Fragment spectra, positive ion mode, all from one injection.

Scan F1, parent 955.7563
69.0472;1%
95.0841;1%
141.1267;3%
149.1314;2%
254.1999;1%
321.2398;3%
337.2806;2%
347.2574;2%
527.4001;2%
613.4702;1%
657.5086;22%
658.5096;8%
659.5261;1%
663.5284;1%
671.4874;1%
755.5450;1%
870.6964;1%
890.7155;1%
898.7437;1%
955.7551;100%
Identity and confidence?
Ion C57H104NaO9+, likely [M+Na]+ of C57H104O9; structure open. Likely class: Glycerolipids. (p = 0.92). tR 751 s.
Peak formulas, by exact mass: m/z 141.1267 C9H17O+; m/z 149.1314 C11H17+; m/z 321.2398 C18H34NaO3+; m/z 659.5261 C41H71O6+; m/z 671.4874 C39H68NaO7+; m/z 955.7551 C57H104NaO9+ (precursor)

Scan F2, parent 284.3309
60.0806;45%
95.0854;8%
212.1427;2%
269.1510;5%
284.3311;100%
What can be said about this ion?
The ion is C19H42N+. Likely class: Organonitrogen compounds. (p = 1.00). tR 773 s.
Peak formulas, by exact mass: m/z 60.0806 C3H10N+; m/z 284.3311 C19H42N+ (precursor)

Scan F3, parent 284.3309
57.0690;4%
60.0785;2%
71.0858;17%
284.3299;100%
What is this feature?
The ion is C19H42N+. Likely class: Organonitrogen compounds. (p = 1.00). tR 809 s.
Peak formulas, by exact mass: m/z 57.0690 C4H9+; m/z 71.0858 C5H11+; m/z 284.3299 C19H42N+ (precursor)

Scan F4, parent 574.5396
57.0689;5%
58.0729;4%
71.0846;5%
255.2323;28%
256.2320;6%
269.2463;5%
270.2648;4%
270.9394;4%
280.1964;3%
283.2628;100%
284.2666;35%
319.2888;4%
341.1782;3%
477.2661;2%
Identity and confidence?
Unassigned. tR 785 s.

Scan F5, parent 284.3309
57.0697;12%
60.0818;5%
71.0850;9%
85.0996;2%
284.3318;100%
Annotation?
The ion is C19H42N+. Likely class: Organonitrogen compounds. (p = 1.00). tR 808 s.
Peak formulas, by exact mass: m/z 57.0697 C4H9+; m/z 71.0850 C5H11+; m/z 284.3318 C19H42N+ (precursor)

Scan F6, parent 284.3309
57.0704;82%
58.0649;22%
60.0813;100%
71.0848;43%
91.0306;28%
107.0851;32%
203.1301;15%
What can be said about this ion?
Ion C19H42N+, likely [M]+ of C19H42N; structure open. Likely class: Organonitrogen compounds. (p = 0.96). tR 775 s.
Peak formulas, by exact mass: m/z 57.0704 C4H9+; m/z 58.0649 C3H8N+; m/z 60.0813 C3H10N+; m/z 71.0848 C5H11+

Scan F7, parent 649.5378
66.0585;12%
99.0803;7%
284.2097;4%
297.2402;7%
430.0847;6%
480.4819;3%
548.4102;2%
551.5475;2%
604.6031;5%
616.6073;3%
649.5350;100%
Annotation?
No annotation. tR 780 s.

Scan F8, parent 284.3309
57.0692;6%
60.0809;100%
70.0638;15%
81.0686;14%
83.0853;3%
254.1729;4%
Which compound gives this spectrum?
Ion C19H42N+, likely [M]+ of C19H42N; structure open. Likely class: Organonitrogen compounds. (p = 0.95). tR 802 s.
Peak formulas, by exact mass: m/z 57.0692 C4H9+; m/z 60.0809 C3H10N+

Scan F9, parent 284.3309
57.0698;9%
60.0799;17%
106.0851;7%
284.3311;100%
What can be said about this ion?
The ion is C19H42N+. Likely class: Organonitrogen compounds. (p = 1.00). tR 798 s.
Peak formulas, by exact mass: m/z 57.0698 C4H9+; m/z 60.0799 C3H10N+; m/z 284.3311 C19H42N+ (precursor)

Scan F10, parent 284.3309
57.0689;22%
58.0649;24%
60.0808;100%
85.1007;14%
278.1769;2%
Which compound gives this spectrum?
Ion C19H42N+, likely [M]+ of C19H42N; structure open. Likely class: Organonitrogen compounds. (p = 0.99). tR 748 s.
Peak formulas, by exact mass: m/z 57.0689 C4H9+; m/z 58.0649 C3H8N+; m/z 60.0808 C3H10N+; m/z 85.1007 C6H13+

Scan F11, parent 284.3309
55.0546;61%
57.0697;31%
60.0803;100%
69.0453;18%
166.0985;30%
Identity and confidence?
The ion is C19H42N+. Likely class: Organonitrogen compounds. (p = 1.00). tR 767 s.
Peak formulas, by exact mass: m/z 55.0546 C4H7+; m/z 57.0697 C4H9+; m/z 60.0803 C3H10N+

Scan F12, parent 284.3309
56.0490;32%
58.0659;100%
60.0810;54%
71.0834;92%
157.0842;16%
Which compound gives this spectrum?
The ion is C19H42N+. Likely class: Organonitrogen compounds. (p = 1.00). tR 775 s.
Peak formulas, by exact mass: m/z 58.0659 C3H8N+; m/z 60.0810 C3H10N+

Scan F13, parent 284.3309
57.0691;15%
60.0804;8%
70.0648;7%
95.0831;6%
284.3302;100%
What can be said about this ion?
The ion is C19H42N+. Likely class: Organonitrogen compounds. (p = 1.00). tR 804 s.
Peak formulas, by exact mass: m/z 57.0691 C4H9+; m/z 60.0804 C3H10N+; m/z 284.3302 C19H42N+ (precursor)

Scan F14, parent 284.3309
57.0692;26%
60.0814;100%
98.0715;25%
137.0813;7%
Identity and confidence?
The ion is C19H42N+. Likely class: Organonitrogen compounds. (p = 1.00). tR 779 s.
Peak formulas, by exact mass: m/z 57.0692 C4H9+; m/z 60.0814 C3H10N+

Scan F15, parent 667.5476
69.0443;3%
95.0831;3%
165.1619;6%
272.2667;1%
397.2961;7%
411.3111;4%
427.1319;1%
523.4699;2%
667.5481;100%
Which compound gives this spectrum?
Unknown. tR 757 s.

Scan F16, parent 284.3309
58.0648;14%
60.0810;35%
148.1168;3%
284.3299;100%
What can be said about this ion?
The ion is C19H42N+. Likely class: Organonitrogen compounds. (p = 1.00). tR 807 s.
Peak formulas, by exact mass: m/z 58.0648 C3H8N+; m/z 60.0810 C3H10N+; m/z 284.3299 C19H42N+ (precursor)

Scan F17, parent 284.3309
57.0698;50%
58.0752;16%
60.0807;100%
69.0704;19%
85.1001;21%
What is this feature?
The ion is C19H42N+. Likely class: Organonitrogen compounds. (p = 1.00). tR 776 s.
Peak formulas, by exact mass: m/z 57.0698 C4H9+; m/z 60.0807 C3H10N+; m/z 69.0704 C5H9+

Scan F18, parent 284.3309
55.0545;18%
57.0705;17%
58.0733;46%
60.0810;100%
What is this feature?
The ion is C19H42N+. Likely class: Organonitrogen compounds. (p = 1.00). tR 767 s.
Peak formulas, by exact mass: m/z 55.0545 C4H7+; m/z 57.0705 C4H9+; m/z 60.0810 C3H10N+

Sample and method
Instrument: 6545 Q-TOF LC/MS
This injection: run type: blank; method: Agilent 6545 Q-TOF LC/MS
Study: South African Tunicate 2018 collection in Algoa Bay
